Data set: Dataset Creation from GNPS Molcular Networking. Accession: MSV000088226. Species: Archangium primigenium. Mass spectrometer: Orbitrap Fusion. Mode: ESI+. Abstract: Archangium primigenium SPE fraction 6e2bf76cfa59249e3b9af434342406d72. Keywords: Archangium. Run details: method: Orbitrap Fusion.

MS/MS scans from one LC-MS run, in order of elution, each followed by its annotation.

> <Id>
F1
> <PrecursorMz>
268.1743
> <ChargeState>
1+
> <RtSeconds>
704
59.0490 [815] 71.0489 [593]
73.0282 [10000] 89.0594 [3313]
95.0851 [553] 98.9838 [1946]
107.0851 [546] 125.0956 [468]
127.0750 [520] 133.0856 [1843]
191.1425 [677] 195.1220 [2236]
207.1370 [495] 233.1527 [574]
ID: Ion C11H26NO6+, likely [M+NH4]+ of C11H22O6; structure open.
Peaks:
  59.0490 = C3H7O+
  71.0489 = C4H7O+
  73.0282 = C3H5O2+
  89.0594 = C4H9O2+
  95.0851 = C7H11+
  107.0851 = C8H11+
  125.0956 = C8H13O+
  127.0750 = C7H11O2+
  133.0856 = C6H13O3+
  195.1220 = C8H19O5+ loss of C3H7NO

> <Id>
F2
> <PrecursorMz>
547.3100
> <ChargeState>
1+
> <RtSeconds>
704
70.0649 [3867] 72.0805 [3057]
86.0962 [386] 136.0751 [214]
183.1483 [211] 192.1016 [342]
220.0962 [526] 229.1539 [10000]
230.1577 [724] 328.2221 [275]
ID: Ion formula C28H43N4O7+; adduct and structure open.
Peaks:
  70.0649 = C4H8N+
  72.0805 = C4H10N+
  220.0962 = C12H14NO3+
  229.1539 = C11H21N2O3+

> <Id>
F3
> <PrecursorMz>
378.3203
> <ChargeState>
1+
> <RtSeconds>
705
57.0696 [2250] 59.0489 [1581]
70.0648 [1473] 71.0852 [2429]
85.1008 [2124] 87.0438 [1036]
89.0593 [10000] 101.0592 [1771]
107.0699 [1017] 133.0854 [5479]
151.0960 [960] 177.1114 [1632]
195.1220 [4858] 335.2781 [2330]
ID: Ion formula C20H44NO5+; adduct and structure open.
Peaks:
  57.0696 = C4H9+
  59.0489 = C3H7O+
  71.0852 = C5H11+
  85.1008 = C6H13+
  87.0438 = C4H7O2+
  101.0592 = C5H9O2+
  107.0699 = C4H11O3+
  151.0960 = C6H15O4+
  195.1220 = C8H19O5+
  335.2781 = C18H39O5+ loss of C2H5N

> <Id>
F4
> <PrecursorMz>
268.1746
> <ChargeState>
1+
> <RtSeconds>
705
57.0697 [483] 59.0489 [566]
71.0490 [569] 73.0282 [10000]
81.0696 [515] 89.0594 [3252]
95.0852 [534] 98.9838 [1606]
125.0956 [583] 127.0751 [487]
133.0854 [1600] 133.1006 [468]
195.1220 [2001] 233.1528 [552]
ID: Ion C11H26NO6+, likely [M+NH4]+ of C11H22O6; structure open.
Peaks:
  57.0697 = C4H9+
  59.0489 = C3H7O+
  71.0490 = C4H7O+
  73.0282 = C3H5O2+
  81.0696 = C6H9+
  89.0594 = C4H9O2+
  95.0852 = C7H11+
  125.0956 = C8H13O+
  127.0751 = C7H11O2+
  133.0854 = C6H13O3+
  133.1006 = C10H13+
  195.1220 = C8H19O5+ loss of C3H7NO

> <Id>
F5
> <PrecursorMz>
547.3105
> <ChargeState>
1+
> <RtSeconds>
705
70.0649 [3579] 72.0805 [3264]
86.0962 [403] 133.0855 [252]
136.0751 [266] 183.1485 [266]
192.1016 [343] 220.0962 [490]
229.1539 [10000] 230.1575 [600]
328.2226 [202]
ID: Ion formula C28H43N4O7+; adduct and structure open.
Peaks:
  70.0649 = C4H8N+
  72.0805 = C4H10N+
  86.0962 = C5H12N+
  220.0962 = C12H14NO3+
  229.1539 = C11H21N2O3+

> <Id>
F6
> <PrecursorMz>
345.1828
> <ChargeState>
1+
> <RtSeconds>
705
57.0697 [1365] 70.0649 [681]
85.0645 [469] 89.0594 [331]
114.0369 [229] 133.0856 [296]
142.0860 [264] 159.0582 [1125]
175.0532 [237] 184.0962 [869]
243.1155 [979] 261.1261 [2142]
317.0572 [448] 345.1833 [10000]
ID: Ion formula probably C16H29N2O4S+.
Peaks:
  57.0697 = C4H9+
  70.0649 = C4H8N+
  85.0645 = C5H9O+
  114.0369 = C5H8NS+
  142.0860 = C7H12NO2+
  159.0582 = C6H11N2OS+
  184.0962 = C9H14NO3+
  243.1155 = C11H19N2O2S+
  261.1261 = C11H21N2O3S+ loss of C5H8O
  345.1833 = C16H29N2O4S+ precursor

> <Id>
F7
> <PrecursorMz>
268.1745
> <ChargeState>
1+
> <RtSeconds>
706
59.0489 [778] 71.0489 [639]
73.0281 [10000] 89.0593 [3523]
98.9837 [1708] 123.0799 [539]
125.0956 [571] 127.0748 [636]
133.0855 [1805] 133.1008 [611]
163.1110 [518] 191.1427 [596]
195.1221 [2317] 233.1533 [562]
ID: Ion C11H26NO6+, likely [M+NH4]+ of C11H22O6; structure open.
Peaks:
  59.0489 = C3H7O+
  71.0489 = C4H7O+
  73.0281 = C3H5O2+
  89.0593 = C4H9O2+
  123.0799 = C8H11O+
  125.0956 = C8H13O+
  127.0748 = C7H11O2+
  133.0855 = C6H13O3+
  133.1008 = C10H13+
  195.1221 = C8H19O5+ loss of C3H7NO

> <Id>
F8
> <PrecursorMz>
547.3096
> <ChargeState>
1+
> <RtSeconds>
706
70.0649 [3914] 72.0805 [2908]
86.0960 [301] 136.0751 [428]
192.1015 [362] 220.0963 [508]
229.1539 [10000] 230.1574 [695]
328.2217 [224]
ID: Ion formula C28H43N4O7+; adduct and structure open.
Peaks:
  70.0649 = C4H8N+
  72.0805 = C4H10N+
  136.0751 = C8H10NO+
  220.0963 = C12H14NO3+
  229.1539 = C11H21N2O3+

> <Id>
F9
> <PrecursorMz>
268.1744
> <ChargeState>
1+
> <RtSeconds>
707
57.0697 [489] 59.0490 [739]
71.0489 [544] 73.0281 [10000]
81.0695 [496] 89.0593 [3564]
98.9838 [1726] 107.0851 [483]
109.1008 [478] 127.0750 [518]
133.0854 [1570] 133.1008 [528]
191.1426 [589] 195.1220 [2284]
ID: Ion C11H26NO6+, likely [M+NH4]+ of C11H22O6; structure open.
Peaks:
  57.0697 = C4H9+
  59.0490 = C3H7O+
  71.0489 = C4H7O+
  73.0281 = C3H5O2+
  81.0695 = C6H9+
  89.0593 = C4H9O2+
  107.0851 = C8H11+
  109.1008 = C8H13+
  127.0750 = C7H11O2+
  133.0854 = C6H13O3+
  133.1008 = C10H13+
  195.1220 = C8H19O5+ loss of C3H7NO

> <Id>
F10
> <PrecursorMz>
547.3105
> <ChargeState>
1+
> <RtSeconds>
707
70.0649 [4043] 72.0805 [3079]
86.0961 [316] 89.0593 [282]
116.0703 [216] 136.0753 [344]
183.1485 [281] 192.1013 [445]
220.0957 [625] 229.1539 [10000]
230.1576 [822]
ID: Ion formula C28H43N4O7+; adduct and structure open.
Peaks:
  70.0649 = C4H8N+
  72.0805 = C4H10N+
  192.1013 = C11H14NO2+
  220.0957 = C12H14NO3+
  229.1539 = C11H21N2O3+

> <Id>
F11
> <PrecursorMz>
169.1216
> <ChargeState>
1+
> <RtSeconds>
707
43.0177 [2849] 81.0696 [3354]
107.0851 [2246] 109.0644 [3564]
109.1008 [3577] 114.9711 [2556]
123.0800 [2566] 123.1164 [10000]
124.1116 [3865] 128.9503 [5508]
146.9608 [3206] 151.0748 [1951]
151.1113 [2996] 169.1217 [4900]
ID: Ion C10H17O2+, likely [M+H]+ of C10H16O2; structure open.
Peaks:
  43.0177 = C2H3O+
  81.0696 = C6H9+ loss of C4H8O2
  107.0851 = C8H11+ loss of C2H6O2
  109.0644 = C7H9O+ loss of C3H8O
  109.1008 = C8H13+ loss of C2H4O2
  123.0800 = C8H11O+ loss of C2H6O
  123.1164 = C9H15+ loss of CH2O2
  151.1113 = C10H15O+ loss of H2O
  169.1217 = C10H17O2+ precursor

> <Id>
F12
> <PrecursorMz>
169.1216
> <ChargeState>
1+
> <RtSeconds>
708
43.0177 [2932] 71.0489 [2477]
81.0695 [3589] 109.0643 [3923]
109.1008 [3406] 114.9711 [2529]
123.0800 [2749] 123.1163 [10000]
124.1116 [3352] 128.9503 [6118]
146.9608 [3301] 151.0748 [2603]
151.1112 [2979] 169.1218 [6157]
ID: Ion C10H17O2+, likely [M+H]+ of C10H16O2; structure open.
Peaks:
  43.0177 = C2H3O+
  71.0489 = C4H7O+ loss of C6H10O
  81.0695 = C6H9+ loss of C4H8O2
  109.0643 = C7H9O+ loss of C3H8O
  109.1008 = C8H13+ loss of C2H4O2
  123.0800 = C8H11O+ loss of C2H6O
  123.1163 = C9H15+ loss of CH2O2
  151.1112 = C10H15O+ loss of H2O
  169.1218 = C10H17O2+ precursor

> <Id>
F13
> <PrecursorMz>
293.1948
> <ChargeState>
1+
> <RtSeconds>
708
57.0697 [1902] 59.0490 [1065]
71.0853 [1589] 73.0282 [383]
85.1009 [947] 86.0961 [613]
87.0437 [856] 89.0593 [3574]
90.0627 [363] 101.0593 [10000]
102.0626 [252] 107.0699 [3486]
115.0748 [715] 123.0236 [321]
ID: Ion C14H29O6+, likely [M+H]+ of C14H28O6; structure open.
Peaks:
  57.0697 = C4H9+
  59.0490 = C3H7O+
  71.0853 = C5H11+
  85.1009 = C6H13+
  87.0437 = C4H7O2+
  89.0593 = C4H9O2+
  101.0593 = C5H9O2+
  107.0699 = C4H11O3+
  115.0748 = C6H11O2+

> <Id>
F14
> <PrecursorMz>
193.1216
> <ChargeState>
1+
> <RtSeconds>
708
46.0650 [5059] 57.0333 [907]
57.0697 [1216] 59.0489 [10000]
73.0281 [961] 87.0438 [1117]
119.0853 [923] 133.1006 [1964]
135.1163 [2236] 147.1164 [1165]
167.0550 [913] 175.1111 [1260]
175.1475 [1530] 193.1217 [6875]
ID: Ion formula C12H17O2+; adduct and structure open. May be an in-source fragment.
Peaks:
  57.0333 = C3H5O+
  57.0697 = C4H9+
  59.0489 = C3H7O+
  73.0281 = C3H5O2+
  87.0438 = C4H7O2+
  119.0853 = C9H11+ loss of C3H6O2
  133.1006 = C10H13+ loss of C2H4O2
  135.1163 = C10H15+ loss of C2H2O2
  147.1164 = C11H15+ loss of CH2O2
  175.1111 = C12H15O+ loss of H2O
  193.1217 = C12H17O2+ precursor

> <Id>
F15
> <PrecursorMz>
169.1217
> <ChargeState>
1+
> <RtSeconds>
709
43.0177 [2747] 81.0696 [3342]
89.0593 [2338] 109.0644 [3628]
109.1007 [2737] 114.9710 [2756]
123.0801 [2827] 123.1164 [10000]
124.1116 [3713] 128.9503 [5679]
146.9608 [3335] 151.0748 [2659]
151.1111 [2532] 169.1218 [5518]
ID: Ion C10H17O2+, likely [M+H]+ of C10H16O2; structure open.
Peaks:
  43.0177 = C2H3O+
  81.0696 = C6H9+ loss of C4H8O2
  109.0644 = C7H9O+ loss of C3H8O
  109.1007 = C8H13+ loss of C2H4O2
  123.0801 = C8H11O+ loss of C2H6O
  123.1164 = C9H15+ loss of CH2O2
  151.1111 = C10H15O+ loss of H2O
  169.1218 = C10H17O2+ precursor

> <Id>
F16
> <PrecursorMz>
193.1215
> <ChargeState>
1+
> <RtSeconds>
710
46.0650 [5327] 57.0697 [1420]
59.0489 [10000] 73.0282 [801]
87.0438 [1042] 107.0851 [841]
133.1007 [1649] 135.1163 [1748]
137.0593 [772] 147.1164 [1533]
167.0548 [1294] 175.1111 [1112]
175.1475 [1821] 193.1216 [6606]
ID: Ion formula C12H17O2+; adduct and structure open. May be an in-source fragment.
Peaks:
  57.0697 = C4H9+
  59.0489 = C3H7O+
  73.0282 = C3H5O2+
  87.0438 = C4H7O2+
  107.0851 = C8H11+ loss of C4H6O2
  133.1007 = C10H13+ loss of C2H4O2
  135.1163 = C10H15+ loss of C2H2O2
  137.0593 = C8H9O2+ loss of C4H8
  147.1164 = C11H15+ loss of CH2O2
  175.1111 = C12H15O+ loss of H2O
  193.1216 = C12H17O2+ precursor

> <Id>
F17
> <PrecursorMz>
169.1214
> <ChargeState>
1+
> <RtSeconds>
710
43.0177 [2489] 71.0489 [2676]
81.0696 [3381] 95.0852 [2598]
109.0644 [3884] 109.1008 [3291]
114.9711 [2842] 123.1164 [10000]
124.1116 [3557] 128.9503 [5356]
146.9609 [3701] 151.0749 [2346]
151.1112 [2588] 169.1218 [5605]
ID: Ion C10H17O2+, likely [M+H]+ of C10H16O2; structure open.
Peaks:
  43.0177 = C2H3O+
  71.0489 = C4H7O+ loss of C6H10O
  81.0696 = C6H9+ loss of C4H8O2
  95.0852 = C7H11+ loss of C3H6O2
  109.0644 = C7H9O+ loss of C3H8O
  109.1008 = C8H13+ loss of C2H4O2
  123.1164 = C9H15+ loss of CH2O2
  151.1112 = C10H15O+ loss of H2O
  169.1218 = C10H17O2+ precursor

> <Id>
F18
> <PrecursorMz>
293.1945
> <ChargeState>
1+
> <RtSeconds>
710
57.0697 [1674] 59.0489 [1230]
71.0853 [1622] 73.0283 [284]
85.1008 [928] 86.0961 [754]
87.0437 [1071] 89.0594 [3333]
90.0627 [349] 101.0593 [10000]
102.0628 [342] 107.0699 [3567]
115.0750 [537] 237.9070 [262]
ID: Ion C14H29O6+, likely [M+H]+ of C14H28O6; structure open.
Peaks:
  57.0697 = C4H9+
  59.0489 = C3H7O+
  71.0853 = C5H11+
  85.1008 = C6H13+
  87.0437 = C4H7O2+
  89.0594 = C4H9O2+
  101.0593 = C5H9O2+
  107.0699 = C4H11O3+
  115.0750 = C6H11O2+

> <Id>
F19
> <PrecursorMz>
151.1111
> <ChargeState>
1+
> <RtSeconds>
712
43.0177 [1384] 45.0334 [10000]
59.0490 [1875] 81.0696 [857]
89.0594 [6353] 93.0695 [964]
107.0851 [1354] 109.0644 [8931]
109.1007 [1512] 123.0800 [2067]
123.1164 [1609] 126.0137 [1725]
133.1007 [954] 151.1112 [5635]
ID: Ion formula C10H15O+; adduct and structure open.
Peaks:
  43.0177 = C2H3O+
  45.0334 = C2H5O+
  59.0490 = C3H7O+ loss of C7H8
  81.0696 = C6H9+ loss of C4H6O
  93.0695 = C7H9+ loss of C3H6O
  107.0851 = C8H11+ loss of C2H4O
  109.0644 = C7H9O+ loss of C3H6
  109.1007 = C8H13+ loss of C2H2O
  123.0800 = C8H11O+ loss of C2H4
  123.1164 = C9H15+ loss of CO
  133.1007 = C10H13+ loss of H2O
  151.1112 = C10H15O+ precursor

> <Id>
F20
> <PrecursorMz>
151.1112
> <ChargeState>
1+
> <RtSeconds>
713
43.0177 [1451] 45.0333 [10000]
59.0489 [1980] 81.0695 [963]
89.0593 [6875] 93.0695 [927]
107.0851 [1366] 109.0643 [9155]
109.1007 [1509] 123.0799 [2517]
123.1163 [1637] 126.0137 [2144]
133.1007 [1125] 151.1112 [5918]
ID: Ion formula C10H15O+; adduct and structure open.
Peaks:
  43.0177 = C2H3O+
  45.0333 = C2H5O+
  59.0489 = C3H7O+ loss of C7H8
  81.0695 = C6H9+ loss of C4H6O
  93.0695 = C7H9+ loss of C3H6O
  107.0851 = C8H11+ loss of C2H4O
  109.0643 = C7H9O+ loss of C3H6
  109.1007 = C8H13+ loss of C2H2O
  123.0799 = C8H11O+ loss of C2H4
  123.1163 = C9H15+ loss of CO
  133.1007 = C10H13+ loss of H2O
  151.1112 = C10H15O+ precursor

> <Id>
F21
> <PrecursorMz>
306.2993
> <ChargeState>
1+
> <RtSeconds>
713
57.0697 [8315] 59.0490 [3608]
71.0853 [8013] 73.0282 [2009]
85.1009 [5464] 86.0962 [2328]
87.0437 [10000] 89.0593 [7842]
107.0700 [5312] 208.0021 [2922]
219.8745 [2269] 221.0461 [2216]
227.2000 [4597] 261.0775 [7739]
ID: Ion formula C17H40NO3+; adduct and structure open.
Peaks:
  57.0697 = C4H9+
  59.0490 = C3H7O+
  71.0853 = C5H11+
  73.0282 = C3H5O2+
  85.1009 = C6H13+
  87.0437 = C4H7O2+
  107.0700 = C4H11O3+

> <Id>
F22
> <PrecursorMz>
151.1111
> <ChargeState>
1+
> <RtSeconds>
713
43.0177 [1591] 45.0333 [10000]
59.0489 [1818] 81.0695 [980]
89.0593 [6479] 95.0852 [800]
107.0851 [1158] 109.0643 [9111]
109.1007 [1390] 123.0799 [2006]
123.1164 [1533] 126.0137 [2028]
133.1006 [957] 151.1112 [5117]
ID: Ion formula C10H15O+; adduct and structure open.
Peaks:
  43.0177 = C2H3O+
  45.0333 = C2H5O+
  59.0489 = C3H7O+ loss of C7H8
  81.0695 = C6H9+ loss of C4H6O
  95.0852 = C7H11+ loss of C3H4O
  107.0851 = C8H11+ loss of C2H4O
  109.0643 = C7H9O+ loss of C3H6
  109.1007 = C8H13+ loss of C2H2O
  123.0799 = C8H11O+ loss of C2H4
  123.1164 = C9H15+ loss of CO
  133.1006 = C10H13+ loss of H2O
  151.1112 = C10H15O+ precursor

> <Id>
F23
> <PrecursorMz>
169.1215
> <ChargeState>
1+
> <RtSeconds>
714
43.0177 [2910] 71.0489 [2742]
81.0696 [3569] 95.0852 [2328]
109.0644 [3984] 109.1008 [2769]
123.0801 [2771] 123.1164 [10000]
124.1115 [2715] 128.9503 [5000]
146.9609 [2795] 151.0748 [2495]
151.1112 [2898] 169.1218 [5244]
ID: Ion C10H17O2+, likely [M+H]+ of C10H16O2; structure open.
Peaks:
  43.0177 = C2H3O+
  71.0489 = C4H7O+ loss of C6H10O
  81.0696 = C6H9+ loss of C4H8O2
  95.0852 = C7H11+ loss of C3H6O2
  109.0644 = C7H9O+ loss of C3H8O
  109.1008 = C8H13+ loss of C2H4O2
  123.0801 = C8H11O+ loss of C2H6O
  123.1164 = C9H15+ loss of CH2O2
  151.1112 = C10H15O+ loss of H2O
  169.1218 = C10H17O2+ precursor

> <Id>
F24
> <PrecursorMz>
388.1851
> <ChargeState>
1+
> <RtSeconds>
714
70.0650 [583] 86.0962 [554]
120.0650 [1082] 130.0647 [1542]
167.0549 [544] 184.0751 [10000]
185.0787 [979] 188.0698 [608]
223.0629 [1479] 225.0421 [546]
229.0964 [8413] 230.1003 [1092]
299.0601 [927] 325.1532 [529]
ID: C20H26N3O5+ fits the precursor and fragments; [M+H]+ of C20H25N3O5. Structure not assigned.
Peaks:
  70.0650 = C4H8N+
  86.0962 = C5H12N+
  120.0650 = C4H10NO3+
  130.0647 = C9H8N+
  184.0751 = C12H10NO+
  188.0698 = C11H10NO2+
  223.0629 = C14H9NO2+•
  229.0964 = C13H13N2O2+
  325.1532 = C19H21N2O3+ loss of CH5NO2

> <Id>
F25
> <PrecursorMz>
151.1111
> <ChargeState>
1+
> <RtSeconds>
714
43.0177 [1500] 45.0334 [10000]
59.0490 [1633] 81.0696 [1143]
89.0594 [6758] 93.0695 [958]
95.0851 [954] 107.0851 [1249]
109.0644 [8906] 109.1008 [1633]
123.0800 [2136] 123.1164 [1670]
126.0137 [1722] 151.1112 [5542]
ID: Ion formula C10H15O+; adduct and structure open.
Peaks:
  43.0177 = C2H3O+
  45.0334 = C2H5O+
  59.0490 = C3H7O+ loss of C7H8
  81.0696 = C6H9+ loss of C4H6O
  93.0695 = C7H9+ loss of C3H6O
  95.0851 = C7H11+ loss of C3H4O
  107.0851 = C8H11+ loss of C2H4O
  109.0644 = C7H9O+ loss of C3H6
  109.1008 = C8H13+ loss of C2H2O
  123.0800 = C8H11O+ loss of C2H4
  123.1164 = C9H15+ loss of CO
  151.1112 = C10H15O+ precursor

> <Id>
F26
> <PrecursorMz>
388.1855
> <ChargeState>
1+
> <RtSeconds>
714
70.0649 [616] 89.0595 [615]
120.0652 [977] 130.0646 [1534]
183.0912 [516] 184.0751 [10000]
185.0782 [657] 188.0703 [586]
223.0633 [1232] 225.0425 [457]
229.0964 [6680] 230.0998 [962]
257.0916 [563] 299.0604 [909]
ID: Formula C20H25N3O5 ([M+H]+), rings plus double bonds: 10. No structure assigned.
Peaks:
  70.0649 = C4H8N+
  120.0652 = C4H10NO3+
  130.0646 = C9H8N+
  183.0912 = C12H11N2+
  184.0751 = C12H10NO+
  188.0703 = C11H10NO2+
  229.0964 = C13H13N2O2+
  257.0916 = C14H13N2O3+

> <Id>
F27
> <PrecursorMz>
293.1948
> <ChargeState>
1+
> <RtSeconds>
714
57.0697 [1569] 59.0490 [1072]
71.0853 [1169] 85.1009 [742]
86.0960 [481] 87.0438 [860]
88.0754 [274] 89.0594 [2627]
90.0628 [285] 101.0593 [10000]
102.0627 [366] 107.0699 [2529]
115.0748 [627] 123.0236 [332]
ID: Ion C14H29O6+, likely [M+H]+ of C14H28O6; structure open.
Peaks:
  57.0697 = C4H9+
  59.0490 = C3H7O+
  71.0853 = C5H11+
  85.1009 = C6H13+
  87.0438 = C4H7O2+
  89.0594 = C4H9O2+
  101.0593 = C5H9O2+
  107.0699 = C4H11O3+
  115.0748 = C6H11O2+

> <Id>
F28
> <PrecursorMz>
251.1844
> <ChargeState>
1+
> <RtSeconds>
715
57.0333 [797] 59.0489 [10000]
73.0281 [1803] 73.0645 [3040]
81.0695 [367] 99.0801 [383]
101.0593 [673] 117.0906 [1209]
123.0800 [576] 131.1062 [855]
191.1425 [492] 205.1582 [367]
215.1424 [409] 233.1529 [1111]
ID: Ion C12H27O5+, likely [M+H]+ of C12H26O5; structure open. Class: Organooxygen compounds.
Peaks:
  57.0333 = C3H5O+
  59.0489 = C3H7O+
  73.0281 = C3H5O2+
  73.0645 = C4H9O+
  101.0593 = C5H9O2+
  117.0906 = C6H13O2+
  123.0800 = C8H11O+
  131.1062 = C7H15O2+

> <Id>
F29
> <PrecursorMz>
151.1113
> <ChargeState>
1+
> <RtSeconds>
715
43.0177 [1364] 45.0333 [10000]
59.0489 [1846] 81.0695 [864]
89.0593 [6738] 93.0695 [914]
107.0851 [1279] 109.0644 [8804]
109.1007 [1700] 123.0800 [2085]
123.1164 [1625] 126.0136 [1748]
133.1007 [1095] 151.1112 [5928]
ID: Ion formula C10H15O+; adduct and structure open.
Peaks:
  43.0177 = C2H3O+
  45.0333 = C2H5O+
  59.0489 = C3H7O+ loss of C7H8
  81.0695 = C6H9+ loss of C4H6O
  93.0695 = C7H9+ loss of C3H6O
  107.0851 = C8H11+ loss of C2H4O
  109.0644 = C7H9O+ loss of C3H6
  109.1007 = C8H13+ loss of C2H2O
  123.0800 = C8H11O+ loss of C2H4
  123.1164 = C9H15+ loss of CO
  133.1007 = C10H13+ loss of H2O
  151.1112 = C10H15O+ precursor

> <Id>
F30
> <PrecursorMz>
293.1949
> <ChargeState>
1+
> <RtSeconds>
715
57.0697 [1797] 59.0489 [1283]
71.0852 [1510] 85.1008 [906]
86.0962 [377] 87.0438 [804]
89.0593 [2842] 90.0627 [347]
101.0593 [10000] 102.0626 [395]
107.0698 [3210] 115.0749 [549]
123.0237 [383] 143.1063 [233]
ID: Ion C14H29O6+, likely [M+H]+ of C14H28O6; structure open.
Peaks:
  57.0697 = C4H9+
  59.0489 = C3H7O+
  71.0852 = C5H11+
  85.1008 = C6H13+
  87.0438 = C4H7O2+
  89.0593 = C4H9O2+
  101.0593 = C5H9O2+
  107.0698 = C4H11O3+
  115.0749 = C6H11O2+

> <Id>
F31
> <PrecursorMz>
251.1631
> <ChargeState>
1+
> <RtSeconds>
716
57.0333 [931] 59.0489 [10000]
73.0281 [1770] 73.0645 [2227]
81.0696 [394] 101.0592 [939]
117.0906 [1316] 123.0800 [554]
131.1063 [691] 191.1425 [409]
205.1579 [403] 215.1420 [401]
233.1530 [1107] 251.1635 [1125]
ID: Ion formula C15H23O3+; adduct and structure open.
Peaks:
  57.0333 = C3H5O+
  59.0489 = C3H7O+
  73.0281 = C3H5O2+
  73.0645 = C4H9O+
  101.0592 = C5H9O2+
  117.0906 = C6H13O2+
  123.0800 = C8H11O+
  131.1063 = C7H15O2+
  191.1425 = C13H19O+ loss of C2H4O2
  205.1579 = C14H21O+ loss of CH2O2
  215.1420 = C15H19O+ loss of 2 H2O
  233.1530 = C15H21O2+ loss of H2O
  251.1635 = C15H23O3+ precursor

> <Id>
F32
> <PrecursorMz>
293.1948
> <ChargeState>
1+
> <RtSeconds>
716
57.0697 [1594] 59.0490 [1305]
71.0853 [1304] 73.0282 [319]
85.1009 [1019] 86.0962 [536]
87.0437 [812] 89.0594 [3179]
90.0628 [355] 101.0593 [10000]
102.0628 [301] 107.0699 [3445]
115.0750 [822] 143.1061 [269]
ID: Ion C14H29O6+, likely [M+H]+ of C14H28O6; structure open.
Peaks:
  57.0697 = C4H9+
  59.0490 = C3H7O+
  71.0853 = C5H11+
  85.1009 = C6H13+
  87.0437 = C4H7O2+
  89.0594 = C4H9O2+
  101.0593 = C5H9O2+
  107.0699 = C4H11O3+
  115.0750 = C6H11O2+

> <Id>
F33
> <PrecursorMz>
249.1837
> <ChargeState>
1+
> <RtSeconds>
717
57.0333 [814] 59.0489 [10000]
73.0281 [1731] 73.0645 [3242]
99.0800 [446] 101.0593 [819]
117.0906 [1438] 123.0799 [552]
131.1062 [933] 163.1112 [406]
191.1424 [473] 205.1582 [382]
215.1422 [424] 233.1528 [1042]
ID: Ion formula C16H25O2+; adduct and structure open.
Peaks:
  57.0333 = C3H5O+
  59.0489 = C3H7O+
  73.0281 = C3H5O2+
  73.0645 = C4H9O+
  99.0800 = C6H11O+
  101.0593 = C5H9O2+
  117.0906 = C6H13O2+
  123.0799 = C8H11O+
  131.1062 = C7H15O2+
  163.1112 = C11H15O+ loss of C5H10O
  191.1424 = C13H19O+ loss of C3H6O
  215.1422 = C15H19O+ loss of CH6O
  233.1528 = C15H21O2+ loss of CH4
